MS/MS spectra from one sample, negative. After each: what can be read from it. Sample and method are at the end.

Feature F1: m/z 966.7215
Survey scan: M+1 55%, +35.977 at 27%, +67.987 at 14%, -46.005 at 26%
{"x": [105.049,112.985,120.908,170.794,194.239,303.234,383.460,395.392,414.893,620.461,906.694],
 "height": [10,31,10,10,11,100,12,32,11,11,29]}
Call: [M+HCOO]- of PC 20:4_26:0, C54H100NO8P (rule-based lipid annotation). Retention time: 892 s. CE 25.
Peak assignments: 620.461 = C37H65O5P-• | 303.234 = C20H31O2-

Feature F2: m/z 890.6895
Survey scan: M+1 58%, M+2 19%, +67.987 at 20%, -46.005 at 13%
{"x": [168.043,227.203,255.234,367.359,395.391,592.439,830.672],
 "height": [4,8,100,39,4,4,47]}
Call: Lipid: PC 16:0_24:0 (C48H96NO8P, [M+HCOO]-). Retention time: 887 s. CE 25.
Peak assignments: 395.391 = C26H51O2- | 367.359 = C24H47O2- | 255.234 = C16H31O2- | 227.203 = C14H27O2- | 168.043 = C4H11NO4P-

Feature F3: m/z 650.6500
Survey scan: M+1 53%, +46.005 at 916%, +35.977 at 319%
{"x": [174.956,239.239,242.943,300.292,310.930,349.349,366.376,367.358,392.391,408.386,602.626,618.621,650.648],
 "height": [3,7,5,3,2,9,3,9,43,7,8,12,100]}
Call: The ion is C42H84NO3-. (p = 1.00). Retention time: 924 s. CE 25.
Peak assignments: 650.648 = C42H84NO3- precursor | 618.621 = C41H80NO2- loss of CH4O | 602.626 = C41H80NO- loss of CH4O2 | 408.386 = C26H50NO2- | 392.391 = C26H50NO- | 366.376 = C24H48NO- | 349.349 = C24H45O- | 300.292 = C18H38NO2- | 239.239 = C16H31O-

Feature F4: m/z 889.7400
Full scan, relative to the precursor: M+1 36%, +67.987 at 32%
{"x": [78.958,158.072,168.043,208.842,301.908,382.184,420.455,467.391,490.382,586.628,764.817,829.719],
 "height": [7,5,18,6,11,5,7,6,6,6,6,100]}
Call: Level 3: SM 44:0;O2 | C49H101N2O6P | [M+HCOO]-. Only the total of carbons and double bonds is known. Retention time: 909 s. CE 25.
Peak assignments: 829.719 = C48H98N2O6P- loss of C2H4O2 | 467.391 = C32H51O2- | 168.043 = C4H11NO4P- | 78.958 = O3P-

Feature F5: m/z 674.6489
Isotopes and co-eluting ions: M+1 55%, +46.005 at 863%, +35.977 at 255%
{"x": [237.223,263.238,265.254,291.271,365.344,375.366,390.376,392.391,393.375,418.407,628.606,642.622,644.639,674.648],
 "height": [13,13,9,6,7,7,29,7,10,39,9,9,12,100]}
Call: The ion is C44H84NO3-. (p = 0.99). Retention time: 900 s. CE 25.
Peak assignments: 674.648 = C44H84NO3- precursor | 642.622 = C43H80NO2- loss of CH4O | 628.606 = C42H78NO2- loss of C2H6O | 418.407 = C28H52NO- | 393.375 = C26H49O2- | 392.391 = C26H50NO- | 390.376 = C26H48NO- | 365.344 = C24H45O2- | 291.271 = C20H35O- | 265.254 = C18H33O- | 263.238 = C18H31O- | 237.223 = C16H29O-

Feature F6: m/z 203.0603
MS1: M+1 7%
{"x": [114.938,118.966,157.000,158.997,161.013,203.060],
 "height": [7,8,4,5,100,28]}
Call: Not annotated. Retention time: 879 s. CE 25.

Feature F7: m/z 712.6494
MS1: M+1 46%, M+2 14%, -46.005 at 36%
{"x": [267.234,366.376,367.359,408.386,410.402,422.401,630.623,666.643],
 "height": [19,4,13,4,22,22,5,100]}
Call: The ion is C43H86NO6-. Class: Sphingolipids. (p = 1.00). Retention time: 875 s. CE 25.
Peak assignments: 666.643 = C42H84NO4- loss of CH2O2 | 422.401 = C27H52NO2- | 410.402 = C26H52NO2- | 408.386 = C26H50NO2- | 367.359 = C24H47O2- | 366.376 = C24H48NO- | 267.234 = C17H31O2-

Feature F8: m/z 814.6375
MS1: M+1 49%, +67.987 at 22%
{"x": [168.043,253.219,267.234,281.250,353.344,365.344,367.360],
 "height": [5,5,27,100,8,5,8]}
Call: [M-H]- of PE 41:1, C46H90NO8P (rule-based lipid annotation). Retention time: 876 s. CE 25.
Peak assignments: 367.360 = C24H47O2- | 365.344 = C24H45O2- | 353.344 = C23H45O2- | 281.250 = C18H33O2- | 267.234 = C17H31O2- | 253.219 = C16H29O2- | 168.043 = C4H11NO4P-

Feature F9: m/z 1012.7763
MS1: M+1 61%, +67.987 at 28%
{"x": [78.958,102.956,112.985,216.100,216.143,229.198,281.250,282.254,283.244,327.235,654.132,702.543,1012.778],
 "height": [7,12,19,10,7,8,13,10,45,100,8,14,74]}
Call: C61H107NO8P-; most likely C61H108NO8P as [M-H]-. No structure assigned. (p = 0.95). Retention time: 892 s. CE 25.
Ranked candidates for C61H108NO8P [M-H]-: CCC=CCC=CCC=CCC=CCC=CCC=CCCC(=O)OC(COC=CCCCCCCCCCCCCCC)COP(=O)(O)OCCNC(=O)CCCCCCCCCCCCCCCCC 23% | CCC=CCC=CCC=CCC=CCC=CCC=CCCC(=O)OC(COC=CCCCCCCCCCCCCCCCC)COP(=O)(O)OCCNC(=O)CCCCCCCCCCCCCCC 14% | CCC=CCC=CCC=CCC=CCC=CCC=CCCC(=O)OC(COC=CCCCCCCCCCCCCCCCCCCCC)COP(=O)(O)OCCNC(=O)CCCCCCCCCCC 3% | other 60%
Peak assignments: 1012.778 = C61H107NO8P- precursor | 327.235 = C22H31O2- | 283.244 = C21H31- | 281.250 = C18H33O2- | 229.198 = C17H25- | 78.958 = O3P-

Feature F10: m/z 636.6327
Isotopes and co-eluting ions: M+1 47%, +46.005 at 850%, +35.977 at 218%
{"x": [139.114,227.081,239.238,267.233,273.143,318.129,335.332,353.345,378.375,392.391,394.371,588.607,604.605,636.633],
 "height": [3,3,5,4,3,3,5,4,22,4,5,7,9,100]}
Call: C41H82NO3-; most likely C41H83NO3 as [M-H]-. No structure assigned. (p = 0.94). Retention time: 900 s. CE 25.
Peak assignments: 636.633 = C41H82NO3- precursor | 604.605 = C40H78NO2- loss of CH4O | 392.391 = C26H50NO- | 378.375 = C25H48NO- | 267.233 = C17H31O2- | 239.238 = C16H31O-

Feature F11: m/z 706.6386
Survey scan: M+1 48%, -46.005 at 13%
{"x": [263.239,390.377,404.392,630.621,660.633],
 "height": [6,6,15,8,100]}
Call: The ion is C44H84NO5-. (p = 1.00). Retention time: 875 s. CE 25.
Peak assignments: 660.633 = C43H82NO3- loss of CH2O2 | 630.621 = C42H80NO2- loss of C2H4O3 | 404.392 = C27H50NO- | 263.239 = C18H31O-

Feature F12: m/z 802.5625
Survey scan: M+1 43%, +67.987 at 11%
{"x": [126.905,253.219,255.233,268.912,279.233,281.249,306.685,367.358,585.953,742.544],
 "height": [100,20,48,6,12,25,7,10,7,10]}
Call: Lipid: PC 34:2 (C42H80NO8P, [M+HCOO]-). Retention time: 902 s. CE 25.
Peak assignments: 367.358 = C24H47O2- | 281.249 = C18H33O2- | 279.233 = C18H31O2- | 255.233 = C16H31O2- | 253.219 = C16H29O2-

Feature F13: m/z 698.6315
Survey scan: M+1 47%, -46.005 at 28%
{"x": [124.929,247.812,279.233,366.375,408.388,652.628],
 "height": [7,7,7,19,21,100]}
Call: The ion is C42H84NO6-. (p = 0.95). Retention time: 854 s. CE 25.
Peak assignments: 652.628 = C41H82NO4- loss of CH2O2 | 366.375 = C24H48NO- | 279.233 = C18H31O2-

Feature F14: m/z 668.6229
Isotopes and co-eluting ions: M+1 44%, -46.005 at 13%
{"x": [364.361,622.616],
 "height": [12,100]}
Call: The ion is C41H82NO5-. (p = 1.00). Retention time: 868 s. CE 25.
Peak assignments: 622.616 = C40H80NO3- loss of CH2O2

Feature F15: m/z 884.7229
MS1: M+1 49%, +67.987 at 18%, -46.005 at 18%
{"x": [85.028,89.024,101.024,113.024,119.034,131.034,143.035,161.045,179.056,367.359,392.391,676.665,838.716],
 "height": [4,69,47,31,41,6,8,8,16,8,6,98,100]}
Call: The ion is C51H98NO10-. (p = 0.97). Retention time: 908 s. CE 25.
Peak assignments: 838.716 = C50H96NO8- loss of CH2O2 | 676.665 = C44H86NO3- | 392.391 = C26H50NO- | 367.359 = C24H47O2- | 179.056 = C6H11O6- | 143.035 = C6H7O4-

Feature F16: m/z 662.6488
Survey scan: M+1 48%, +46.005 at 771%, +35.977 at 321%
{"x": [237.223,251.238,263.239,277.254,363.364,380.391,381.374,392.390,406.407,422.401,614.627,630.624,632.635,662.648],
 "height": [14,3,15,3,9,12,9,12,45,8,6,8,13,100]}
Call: The ion is C43H84NO3-. (p = 1.00). Retention time: 923 s. CE 25.
Peak assignments: 662.648 = C43H84NO3- precursor | 614.627 = C42H80NO- loss of CH4O2 | 422.401 = C27H52NO2- | 406.407 = C27H52NO- | 392.390 = C26H50NO- | 381.374 = C25H49O2- | 380.391 = C25H50NO- | 363.364 = C25H47O- | 277.254 = C19H33O- | 263.239 = C18H31O- | 251.238 = C17H31O- | 237.223 = C16H29O-

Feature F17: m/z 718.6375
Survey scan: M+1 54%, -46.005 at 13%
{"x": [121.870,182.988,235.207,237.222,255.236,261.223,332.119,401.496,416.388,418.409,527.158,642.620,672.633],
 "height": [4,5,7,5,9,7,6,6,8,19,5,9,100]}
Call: The ion is C45H84NO5-. (p = 0.99). Retention time: 851 s. CE 25.
Peak assignments: 672.633 = C44H82NO3- loss of CH2O2 | 642.620 = C43H80NO2- loss of C2H4O3 | 261.223 = C18H29O- | 235.207 = C16H27O-

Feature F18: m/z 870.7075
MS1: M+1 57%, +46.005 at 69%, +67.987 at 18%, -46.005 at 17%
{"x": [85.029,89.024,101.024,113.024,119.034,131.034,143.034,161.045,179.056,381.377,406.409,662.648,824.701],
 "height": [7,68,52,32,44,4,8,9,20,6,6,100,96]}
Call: The ion is C50H96NO10-. (p = 0.99). Retention time: 882 s. CE 25.
Peak assignments: 824.701 = C49H94NO8- loss of CH2O2 | 662.648 = C43H84NO3- | 179.056 = C6H11O6- | 161.045 = C6H9O5- | 143.034 = C6H7O4- | 113.024 = C5H5O3- | 85.029 = C4H5O2-

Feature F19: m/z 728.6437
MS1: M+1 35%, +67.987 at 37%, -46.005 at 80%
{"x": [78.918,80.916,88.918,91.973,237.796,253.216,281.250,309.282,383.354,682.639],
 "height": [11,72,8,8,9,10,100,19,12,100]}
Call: The ion is C43H86NO7-. (p = 0.99). Retention time: 855 s. CE 25.
Peak assignments: 682.639 = C42H84NO5- loss of CH2O2 | 383.354 = C24H47O3- | 309.282 = C20H37O2- | 281.250 = C18H33O2-

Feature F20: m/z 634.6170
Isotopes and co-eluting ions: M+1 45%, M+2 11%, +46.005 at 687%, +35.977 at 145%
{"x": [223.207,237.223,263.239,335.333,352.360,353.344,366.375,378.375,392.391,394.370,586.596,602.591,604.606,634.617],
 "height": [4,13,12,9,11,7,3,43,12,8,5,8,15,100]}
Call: The ion is C41H80NO3-. (p = 1.00). Retention time: 878 s. CE 25.
Peak assignments: 634.617 = C41H80NO3- precursor | 604.606 = C40H78NO2- loss of CH2O | 602.591 = C40H76NO2- loss of CH4O | 586.596 = C40H76NO- loss of CH4O2 | 394.370 = C25H48NO2- | 392.391 = C26H50NO- | 378.375 = C25H48NO- | 366.375 = C24H48NO- | 353.344 = C23H45O2- | 352.360 = C23H46NO- | 335.333 = C23H43O- | 263.239 = C18H31O- | 237.223 = C16H29O- | 223.207 = C15H27O-

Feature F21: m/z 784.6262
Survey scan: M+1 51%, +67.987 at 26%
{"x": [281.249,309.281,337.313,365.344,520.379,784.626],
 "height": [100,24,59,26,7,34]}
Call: The ion is C45H87NO7P-. Class: Glycerophospholipids. (p = 1.00). Retention time: 877 s. CE 25.
Peak assignments: 784.626 = C45H87NO7P- precursor | 520.379 = C27H55NO6P- | 365.344 = C24H45O2- | 337.313 = C22H41O2- | 309.281 = C20H37O2- | 281.249 = C18H33O2-

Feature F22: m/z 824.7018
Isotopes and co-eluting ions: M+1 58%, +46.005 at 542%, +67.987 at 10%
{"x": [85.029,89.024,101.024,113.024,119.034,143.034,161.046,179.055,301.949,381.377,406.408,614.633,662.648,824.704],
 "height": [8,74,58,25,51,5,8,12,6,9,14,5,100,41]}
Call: C49H94NO8-; most likely C49H95NO8 as [M-H]-. No structure assigned. (p = 0.99). Retention time: 869 s. CE 25.
Peak assignments: 824.704 = C49H94NO8- precursor | 662.648 = C43H84NO3- | 161.046 = C6H9O5- | 119.034 = C4H7O4- | 113.024 = C5H5O3- | 85.029 = C4H5O2-

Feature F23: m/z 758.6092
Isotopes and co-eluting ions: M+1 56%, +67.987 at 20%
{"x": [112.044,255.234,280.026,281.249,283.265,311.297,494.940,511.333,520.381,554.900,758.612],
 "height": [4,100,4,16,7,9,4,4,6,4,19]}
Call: The ion is C43H85NO7P-. (p = 0.92). Retention time: 879 s. CE 25.
Peak assignments: 758.612 = C43H85NO7P- precursor | 311.297 = C20H39O2- | 283.265 = C18H35O2- | 281.249 = C18H33O2- | 255.234 = C16H31O2-

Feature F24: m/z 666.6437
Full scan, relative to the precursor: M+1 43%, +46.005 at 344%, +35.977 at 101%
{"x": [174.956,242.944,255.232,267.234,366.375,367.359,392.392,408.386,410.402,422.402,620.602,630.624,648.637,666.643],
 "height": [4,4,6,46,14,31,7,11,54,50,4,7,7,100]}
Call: The ion is C42H84NO4-. (p = 0.99). Retention time: 873 s. CE 25.
Peak assignments: 666.643 = C42H84NO4- precursor | 620.602 = C40H78NO3- loss of C2H6O | 422.402 = C27H52NO2- | 410.402 = C26H52NO2- | 408.386 = C26H50NO2- | 367.359 = C24H47O2- | 366.375 = C24H48NO- | 267.234 = C17H31O2-

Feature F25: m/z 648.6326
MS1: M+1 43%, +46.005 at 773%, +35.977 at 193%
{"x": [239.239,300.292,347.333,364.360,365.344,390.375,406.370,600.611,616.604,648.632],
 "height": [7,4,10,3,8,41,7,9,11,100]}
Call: The ion is C42H82NO3-. (p = 1.00). Retention time: 870 s. CE 25.
Peak assignments: 648.632 = C42H82NO3- precursor | 616.604 = C41H78NO2- loss of CH4O | 600.611 = C41H78NO- loss of CH4O2 | 406.370 = C26H48NO2- | 390.375 = C26H48NO- | 365.344 = C24H45O2- | 364.360 = C24H46NO- | 347.333 = C24H43O- | 300.292 = C18H38NO2- | 239.239 = C16H31O-

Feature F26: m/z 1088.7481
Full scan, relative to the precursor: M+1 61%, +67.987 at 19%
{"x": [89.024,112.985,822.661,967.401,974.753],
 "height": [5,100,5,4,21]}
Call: The ion is C56H105F3NO15-. This ion alone may not settle the call. (p = 0.90). Retention time: 845 s. CE 25.
Peak assignments: 112.985 = C2F3O2- | 89.024 = C3H5O3-

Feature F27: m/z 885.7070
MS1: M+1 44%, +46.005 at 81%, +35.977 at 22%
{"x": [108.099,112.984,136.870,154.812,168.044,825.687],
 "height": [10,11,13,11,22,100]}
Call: SM 44:2;O2, C49H97N2O6P, [M+HCOO]-; sphingomyelin by its class-specific fragments. Retention time: 859 s. CE 25.
Peak assignments: 825.687 = C48H94N2O6P- loss of C2H4O2 | 168.044 = C4H11NO4P-

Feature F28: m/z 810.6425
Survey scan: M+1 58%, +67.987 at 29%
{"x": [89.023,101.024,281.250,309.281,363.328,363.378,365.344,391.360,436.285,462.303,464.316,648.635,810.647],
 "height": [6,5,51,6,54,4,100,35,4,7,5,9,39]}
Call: C47H89NO7P-; most likely C47H90NO7P as [M-H]-. No structure assigned. Class: Glycerophospholipids. (p = 0.94). Retention time: 875 s. CE 25.
Peak assignments: 810.647 = C47H89NO7P- precursor | 464.316 = C23H47NO6P- | 436.285 = C21H43NO6P- | 391.360 = C26H47O2- | 365.344 = C24H45O2- | 363.328 = C24H43O2- | 309.281 = C20H37O2- | 281.250 = C18H33O2- | 101.024 = C4H5O3-

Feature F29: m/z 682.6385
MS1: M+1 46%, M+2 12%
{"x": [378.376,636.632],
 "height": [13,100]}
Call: The ion is C42H84NO5-. (p = 0.97). Retention time: 901 s. CE 25.
Peak assignments: 636.632 = C41H82NO3- loss of CH2O2 | 378.376 = C25H48NO-

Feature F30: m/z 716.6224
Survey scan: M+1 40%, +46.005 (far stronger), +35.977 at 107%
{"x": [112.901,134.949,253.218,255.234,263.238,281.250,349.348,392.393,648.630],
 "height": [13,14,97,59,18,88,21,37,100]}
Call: Precursor ion composition C45H82NO5-; no structure assigned. Retention time: 911 s. CE 25.
Peak assignments: 349.348 = C24H45O- | 281.250 = C18H33O2- | 263.238 = C18H31O- | 255.234 = C16H31O2- | 253.218 = C16H29O2-

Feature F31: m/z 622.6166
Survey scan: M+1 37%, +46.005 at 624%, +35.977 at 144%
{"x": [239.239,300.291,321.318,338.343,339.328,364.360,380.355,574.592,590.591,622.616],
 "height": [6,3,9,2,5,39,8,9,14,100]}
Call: The ion is C40H80NO3-. (p = 1.00). Retention time: 868 s. CE 25.
Peak assignments: 622.616 = C40H80NO3- precursor | 590.591 = C39H76NO2- loss of CH4O | 380.355 = C24H46NO2- | 364.360 = C24H46NO- | 339.328 = C22H43O2- | 338.343 = C22H44NO- | 321.318 = C22H41O- | 239.239 = C16H31O-

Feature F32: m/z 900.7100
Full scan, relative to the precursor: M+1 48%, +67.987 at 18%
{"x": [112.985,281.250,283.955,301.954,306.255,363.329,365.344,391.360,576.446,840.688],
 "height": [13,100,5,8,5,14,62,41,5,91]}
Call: [M+HCOO]- of PC O-42:2, C50H98NO7P. (p = 0.97). Retention time: 865 s. CE 25.
Peak assignments: 840.688 = C49H95NO7P- loss of C2H4O2 | 391.360 = C26H47O2- | 365.344 = C24H45O2- | 281.250 = C18H33O2-

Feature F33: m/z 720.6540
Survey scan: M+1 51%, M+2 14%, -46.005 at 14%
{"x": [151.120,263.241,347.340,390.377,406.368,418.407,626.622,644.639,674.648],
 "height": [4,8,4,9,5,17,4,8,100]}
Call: The ion is C45H86NO5-. (p = 1.00). Retention time: 905 s. CE 25.
Peak assignments: 674.648 = C44H84NO3- loss of CH2O2 | 644.639 = C43H82NO2- loss of C2H4O3 | 418.407 = C28H52NO-

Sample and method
Organism or sample type: Homo sapiens
Acquired on: ABI Sciex 6600 TripleTOF
Material: Cultured cells
Strain: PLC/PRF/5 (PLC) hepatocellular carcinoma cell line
Genotype: circLARP2 knockout
Sample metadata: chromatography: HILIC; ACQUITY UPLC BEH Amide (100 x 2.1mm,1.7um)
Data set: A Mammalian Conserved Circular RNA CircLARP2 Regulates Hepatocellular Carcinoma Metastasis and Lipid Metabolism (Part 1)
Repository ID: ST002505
